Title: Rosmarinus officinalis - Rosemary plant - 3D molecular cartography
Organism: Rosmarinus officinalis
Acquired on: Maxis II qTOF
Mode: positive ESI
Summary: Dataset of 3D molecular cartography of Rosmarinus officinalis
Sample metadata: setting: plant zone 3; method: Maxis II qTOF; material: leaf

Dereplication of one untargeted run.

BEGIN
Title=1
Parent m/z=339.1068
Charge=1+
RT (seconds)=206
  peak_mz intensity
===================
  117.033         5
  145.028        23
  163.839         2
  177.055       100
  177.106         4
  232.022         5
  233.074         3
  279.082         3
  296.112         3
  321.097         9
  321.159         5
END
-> The ion is C16H19O8+.
Annotated peaks: 117.033: C8H5O+; 145.028: C9H5O2+; 177.055: C10H9O3+; 321.097: C16H17O7+ (loss of H2O)

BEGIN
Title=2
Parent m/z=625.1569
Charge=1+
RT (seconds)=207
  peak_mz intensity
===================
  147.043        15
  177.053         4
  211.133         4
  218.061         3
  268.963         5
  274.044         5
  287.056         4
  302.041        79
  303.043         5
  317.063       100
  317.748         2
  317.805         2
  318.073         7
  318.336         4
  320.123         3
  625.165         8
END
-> The ion is C31H29O14+.
Chance of each structure: Petunidin 3-(6''-p-coumarylglucoside), COc1cc(-c2[o+]c3cc(O)cc(O)c3cc2OC2OC(COC(=O)C=Cc3ccc(O)cc3)C(O)C(O)C2O)cc(O)c1O as [M]+ 0.11; COc1c(OC2OC(COC(=O)C=Cc3ccc(O)cc3)C(O)C(O)C2O)cc2oc(-c3ccc(O)c(O)c3)cc(=O)c2c1O as [M+H]+ (in silico) 0.03; not listed 0.86
Annotated peaks: 147.043: C9H7O2+; 302.041: C15H10O7+•; 317.063: C16H13O7+

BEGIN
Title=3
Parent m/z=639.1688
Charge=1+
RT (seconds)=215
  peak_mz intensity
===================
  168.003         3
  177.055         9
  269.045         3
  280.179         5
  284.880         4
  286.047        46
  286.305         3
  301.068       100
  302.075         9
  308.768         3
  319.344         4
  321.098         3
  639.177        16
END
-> The ion is C32H31O14+. Class: Flavonoids.
Annotated peaks: 286.047: C15H10O6+•; 301.068: C16H13O6+

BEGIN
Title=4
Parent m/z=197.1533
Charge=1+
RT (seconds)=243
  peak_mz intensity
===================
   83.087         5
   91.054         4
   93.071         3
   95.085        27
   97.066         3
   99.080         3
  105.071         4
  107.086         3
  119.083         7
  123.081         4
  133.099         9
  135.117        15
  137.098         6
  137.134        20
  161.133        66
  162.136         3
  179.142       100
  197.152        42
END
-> The ion is C12H21O2+.
Annotated peaks: 95.085: C7H11+; 123.081: C8H11O+ (loss of C4H10O); 135.117: C10H15+ (loss of C2H6O2); 161.133: C12H17+ (loss of 2 H2O); 179.142: C12H19O+ (loss of H2O); 197.152: precursor

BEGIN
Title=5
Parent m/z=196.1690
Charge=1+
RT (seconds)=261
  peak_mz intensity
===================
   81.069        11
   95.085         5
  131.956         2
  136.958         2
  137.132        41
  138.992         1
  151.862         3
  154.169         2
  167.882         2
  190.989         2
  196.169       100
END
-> The ion is C12H22NO+. Class: Prenol lipids.
Annotated peaks: 81.069: C6H9+; 95.085: C7H11+; 137.132: C10H17+ (loss of C2H5NO); 196.169: precursor

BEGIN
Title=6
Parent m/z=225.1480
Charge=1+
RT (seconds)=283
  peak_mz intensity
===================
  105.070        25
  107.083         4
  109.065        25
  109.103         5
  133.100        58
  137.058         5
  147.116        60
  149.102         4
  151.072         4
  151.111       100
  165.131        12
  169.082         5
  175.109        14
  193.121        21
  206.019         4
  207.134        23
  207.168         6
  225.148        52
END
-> Ion C13H21O3+, likely [M+H]+ of C13H20O3; structure open.
Chance of each structure for C13H20O3 [M+H]+: Methyl jasmonate, CCC=CCC1C(=O)CCC1CC(=O)OC 0.21; not listed 0.79
Annotated peaks: 105.070: C8H9+; 109.065: C7H9O+; 133.100: C10H13+ (loss of C3H8O3); 147.116: C11H15+ (loss of C2H6O3); 151.111: C10H15O+ (loss of C3H6O2); 193.121: C12H17O2+ (loss of CH4O); 225.148: precursor

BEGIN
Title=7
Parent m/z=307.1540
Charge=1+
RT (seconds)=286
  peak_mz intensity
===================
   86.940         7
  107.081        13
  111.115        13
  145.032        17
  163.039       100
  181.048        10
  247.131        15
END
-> The ion is C17H23O5+.
Chance of each structure for C17H22O5 [M+H]+: CCCCOC(=O)C=Cc1ccc(O)c(OC(=O)C(C)C)c1 0.11; CCCCOC(=O)C=Cc1ccc(OC(=O)C(C)C)c(O)c1 0.08; not listed 0.81
Annotated peaks: 163.039: C9H7O3+; 247.131: C15H19O3+ (loss of C2H4O2)

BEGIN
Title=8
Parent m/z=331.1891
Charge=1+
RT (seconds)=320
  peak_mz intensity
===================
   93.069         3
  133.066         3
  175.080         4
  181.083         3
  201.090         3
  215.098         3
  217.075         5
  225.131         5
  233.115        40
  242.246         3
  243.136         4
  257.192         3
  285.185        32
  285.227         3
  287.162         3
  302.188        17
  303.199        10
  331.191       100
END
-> The ion is C20H27O4+.
Chance of each structure for C20H26O4 [M+H]+: Carnosol, CC(C)c1cc2c(c(O)c1O)C13CCCC(C)(C)C1CC2OC3=O 0.11; not listed 0.89
Annotated peaks: 93.069: C7H9+; 201.090: C13H13O2+; 233.115: C14H17O3+ (loss of C6H10O); 285.185: C19H25O2+ (loss of CH2O2); 287.162: C18H23O3+ (loss of C2H4O); 302.188: C19H26O3+•; 331.191: precursor

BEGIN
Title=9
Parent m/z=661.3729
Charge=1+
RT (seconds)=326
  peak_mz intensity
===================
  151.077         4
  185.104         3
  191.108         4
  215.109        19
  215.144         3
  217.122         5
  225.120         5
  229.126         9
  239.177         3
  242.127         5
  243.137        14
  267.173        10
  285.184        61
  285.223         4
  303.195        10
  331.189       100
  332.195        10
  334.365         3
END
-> The ion is C40H53O8+. Class: Prenol lipids.
Annotated peaks: 217.122: C14H17O2+; 243.137: C16H19O2+; 267.173: C19H23O+; 285.184: C19H25O2+; 303.195: C19H27O3+; 331.189: C20H27O4+

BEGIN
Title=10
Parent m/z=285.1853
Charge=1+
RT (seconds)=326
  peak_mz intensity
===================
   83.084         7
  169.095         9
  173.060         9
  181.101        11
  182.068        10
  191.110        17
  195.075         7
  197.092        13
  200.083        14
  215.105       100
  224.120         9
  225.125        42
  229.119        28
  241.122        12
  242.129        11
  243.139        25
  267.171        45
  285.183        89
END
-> The ion is C19H25O2+.
Annotated peaks: 83.084: C6H11+; 173.060: C11H9O2+; 181.101: C14H13+; 200.083: C13H12O2+•; 215.105: C14H15O2+ (loss of C5H10); 241.122: C16H17O2+ (loss of C3H8); 242.129: C16H18O2+•; 243.139: C16H19O2+ (loss of C3H6); 285.183: precursor

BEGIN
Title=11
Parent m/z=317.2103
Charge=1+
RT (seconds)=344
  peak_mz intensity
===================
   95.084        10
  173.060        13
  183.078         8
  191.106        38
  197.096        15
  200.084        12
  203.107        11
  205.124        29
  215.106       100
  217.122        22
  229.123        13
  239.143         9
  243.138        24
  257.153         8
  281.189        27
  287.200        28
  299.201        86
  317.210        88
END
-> Ion formula probably C20H29O3+.
Annotated peaks: 173.060: C11H9O2+; 191.106: C12H15O2+; 203.107: C13H15O2+; 215.106: C14H15O2+; 217.122: C14H17O2+; 229.123: C15H17O2+ (loss of C5H12O); 239.143: C17H19O+ (loss of C3H10O2); 243.138: C16H19O2+ (loss of C4H10O); 257.153: C17H21O2+ (loss of C3H8O); 281.189: C20H25O+ (loss of 2 H2O); 287.200: C19H27O2+ (loss of CH2O); 299.201: C20H27O2+ (loss of H2O); 317.210: precursor

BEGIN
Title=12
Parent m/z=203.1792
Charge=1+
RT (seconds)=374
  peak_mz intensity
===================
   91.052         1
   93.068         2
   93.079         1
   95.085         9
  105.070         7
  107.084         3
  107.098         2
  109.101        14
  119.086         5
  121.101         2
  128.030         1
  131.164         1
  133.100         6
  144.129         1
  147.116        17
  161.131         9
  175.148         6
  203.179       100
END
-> The ion is C15H23+.
Annotated peaks: 95.085: C7H11+; 105.070: C8H9+ (loss of C7H14); 107.084: C8H11+ (loss of C7H12); 109.101: C8H13+ (loss of C7H10); 119.086: C9H11+ (loss of C6H12); 121.101: C9H13+ (loss of C6H10); 133.100: C10H13+ (loss of C5H10); 147.116: C11H15+ (loss of C4H8); 175.148: C13H19+ (loss of C2H4); 203.179: precursor
